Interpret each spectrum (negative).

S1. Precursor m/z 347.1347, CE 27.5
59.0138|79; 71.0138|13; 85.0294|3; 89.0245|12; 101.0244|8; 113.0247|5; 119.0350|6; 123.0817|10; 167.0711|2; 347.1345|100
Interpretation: Ion C15H23O9-, likely [M-H]- of C15H24O9; structure open.
Fragment ions: 59.0138 C2H3O2- | 71.0138 C3H3O2- | 89.0245 C3H5O3- | 101.0244 C4H5O3- | 113.0247 C5H5O3- | 119.0350 C4H7O4- | 123.0817 C8H11O- | 347.1345 C15H23O9- precursor

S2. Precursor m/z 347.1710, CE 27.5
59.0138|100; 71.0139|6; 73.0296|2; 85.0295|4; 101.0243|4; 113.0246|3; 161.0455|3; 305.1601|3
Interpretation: Ion formula C16H27O8-; adduct and structure open.
Fragment ions: 59.0138 C2H3O2- | 71.0139 C3H3O2- | 85.0295 C4H5O2- | 101.0243 C4H5O3-

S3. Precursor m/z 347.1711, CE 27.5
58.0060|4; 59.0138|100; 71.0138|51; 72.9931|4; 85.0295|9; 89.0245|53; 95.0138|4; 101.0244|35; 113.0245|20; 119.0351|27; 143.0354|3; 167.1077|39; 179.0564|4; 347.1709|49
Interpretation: Ion formula C16H27O8-; adduct and structure open.
Fragment ions: 59.0138 C2H3O2- | 71.0138 C3H3O2- | 72.9931 C2HO3- | 85.0295 C4H5O2- | 89.0245 C3H5O3- | 95.0138 C5H3O2- | 101.0244 C4H5O3- | 113.0245 C5H5O3- | 119.0351 C4H7O4- | 167.1077 C10H15O2- (loss of C6H12O6) | 179.0564 C6H11O6- (loss of C10H16O2) | 347.1709 C16H27O8- precursor

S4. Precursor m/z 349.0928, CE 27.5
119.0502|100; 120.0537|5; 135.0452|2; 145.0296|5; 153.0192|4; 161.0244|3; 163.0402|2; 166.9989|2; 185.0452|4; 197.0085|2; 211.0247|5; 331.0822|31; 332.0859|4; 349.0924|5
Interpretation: Ion C17H17O8-, likely [M-H]- of C17H18O8; structure open.
Fragment ions: 119.0502 C8H7O- | 145.0296 C9H5O2- | 153.0192 C7H5O4- (loss of C10H12O4) | 211.0247 C9H7O6- (loss of C8H10O2) | 331.0822 C17H15O7- (loss of H2O) | 349.0924 C17H17O8- precursor

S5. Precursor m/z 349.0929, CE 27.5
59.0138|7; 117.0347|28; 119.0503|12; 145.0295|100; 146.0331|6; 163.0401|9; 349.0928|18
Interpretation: Ion C17H17O8-, likely [M-H]- of C17H18O8; structure open. Class: Cinnamic acids and derivatives.
Fragment ions: 59.0138 C2H3O2- | 117.0347 C8H5O- | 119.0503 C8H7O- | 145.0295 C9H5O2- | 163.0401 C9H7O3- (loss of C8H10O5) | 349.0928 C17H17O8- precursor

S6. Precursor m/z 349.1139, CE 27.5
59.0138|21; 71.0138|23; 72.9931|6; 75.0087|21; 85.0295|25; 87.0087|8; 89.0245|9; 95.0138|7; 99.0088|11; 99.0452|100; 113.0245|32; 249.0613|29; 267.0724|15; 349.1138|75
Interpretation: Ion formula C14H21O10-; adduct and structure open.
Fragment ions: 59.0138 C2H3O2- | 71.0138 C3H3O2- | 72.9931 C2HO3- | 75.0087 C2H3O3- | 85.0295 C4H5O2- | 87.0087 C3H3O3- | 89.0245 C3H5O3- | 95.0138 C5H3O2- | 99.0088 C4H3O3- | 99.0452 C5H7O2- | 113.0245 C5H5O3- | 249.0613 C9H13O8- (loss of C5H8O2) | 267.0724 C9H15O9- (loss of C5H6O) | 349.1138 C14H21O10- precursor

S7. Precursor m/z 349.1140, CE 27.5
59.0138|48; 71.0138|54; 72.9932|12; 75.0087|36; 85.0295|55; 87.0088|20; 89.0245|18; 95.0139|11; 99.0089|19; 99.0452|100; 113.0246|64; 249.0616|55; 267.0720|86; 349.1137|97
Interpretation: Ion formula C14H21O10-; adduct and structure open.
Fragment ions: 59.0138 C2H3O2- | 71.0138 C3H3O2- | 72.9932 C2HO3- | 75.0087 C2H3O3- | 85.0295 C4H5O2- | 87.0088 C3H3O3- | 89.0245 C3H5O3- | 95.0139 C5H3O2- | 99.0089 C4H3O3- | 99.0452 C5H7O2- | 113.0246 C5H5O3- | 249.0616 C9H13O8- (loss of C5H8O2) | 267.0720 C9H15O9- (loss of C5H6O) | 349.1137 C14H21O10- precursor

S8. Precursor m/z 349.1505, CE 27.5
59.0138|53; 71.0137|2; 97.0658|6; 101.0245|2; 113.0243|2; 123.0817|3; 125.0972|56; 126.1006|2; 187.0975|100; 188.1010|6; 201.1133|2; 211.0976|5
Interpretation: Ion formula C15H25O9-; adduct and structure open.
Fragment ions: 59.0138 C2H3O2- | 97.0658 C6H9O- | 125.0972 C8H13O- | 187.0975 C9H15O4- (loss of C6H10O5) | 211.0976 C11H15O4- (loss of C4H10O5)

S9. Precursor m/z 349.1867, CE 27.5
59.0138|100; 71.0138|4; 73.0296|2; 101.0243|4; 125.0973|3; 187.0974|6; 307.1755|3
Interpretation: Ion formula C16H29O8-; adduct and structure open. Class: Fatty Acyls.
Fragment ions: 59.0138 C2H3O2- | 71.0138 C3H3O2- | 101.0243 C4H5O3- | 187.0974 C9H15O4- (loss of C7H14O4)

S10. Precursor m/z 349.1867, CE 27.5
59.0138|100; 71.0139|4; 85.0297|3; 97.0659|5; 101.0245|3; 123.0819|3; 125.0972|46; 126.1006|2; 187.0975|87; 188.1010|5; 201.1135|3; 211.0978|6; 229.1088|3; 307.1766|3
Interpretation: Ion formula C16H29O8-; adduct and structure open.
Fragment ions: 59.0138 C2H3O2- | 97.0659 C6H9O- | 125.0972 C8H13O- | 187.0975 C9H15O4- (loss of C7H14O4)

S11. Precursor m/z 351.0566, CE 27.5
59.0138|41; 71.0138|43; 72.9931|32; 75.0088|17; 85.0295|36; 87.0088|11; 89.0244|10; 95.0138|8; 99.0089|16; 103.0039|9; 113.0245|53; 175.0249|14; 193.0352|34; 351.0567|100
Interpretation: Ion formula C12H15O12-; adduct and structure open.
Fragment ions: 59.0138 C2H3O2- | 71.0138 C3H3O2- | 72.9931 C2HO3- | 75.0088 C2H3O3- | 85.0295 C4H5O2- | 87.0088 C3H3O3- | 89.0244 C3H5O3- | 95.0138 C5H3O2- | 99.0089 C4H3O3- | 103.0039 C3H3O4- | 113.0245 C5H5O3- | 175.0249 C6H7O6- (loss of C6H8O6) | 193.0352 C6H9O7- (loss of C6H6O5) | 351.0567 C12H15O12- precursor

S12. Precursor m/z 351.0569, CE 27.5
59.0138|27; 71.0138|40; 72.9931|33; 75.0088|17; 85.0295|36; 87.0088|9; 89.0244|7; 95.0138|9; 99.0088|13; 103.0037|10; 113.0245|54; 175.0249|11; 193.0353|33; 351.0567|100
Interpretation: Ion formula C12H15O12-; adduct and structure open.
Fragment ions: 59.0138 C2H3O2- | 71.0138 C3H3O2- | 72.9931 C2HO3- | 75.0088 C2H3O3- | 85.0295 C4H5O2- | 87.0088 C3H3O3- | 89.0244 C3H5O3- | 95.0138 C5H3O2- | 99.0088 C4H3O3- | 103.0037 C3H3O4- | 113.0245 C5H5O3- | 175.0249 C6H7O6- (loss of C6H8O6) | 193.0353 C6H9O7- (loss of C6H6O5) | 351.0567 C12H15O12- precursor

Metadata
Organism listed for the study: Perilla frutescens
Acquired on: Q Exactive
Study: Reference metabolome of Perilla frutescens, several tissues, redundant spectra removed
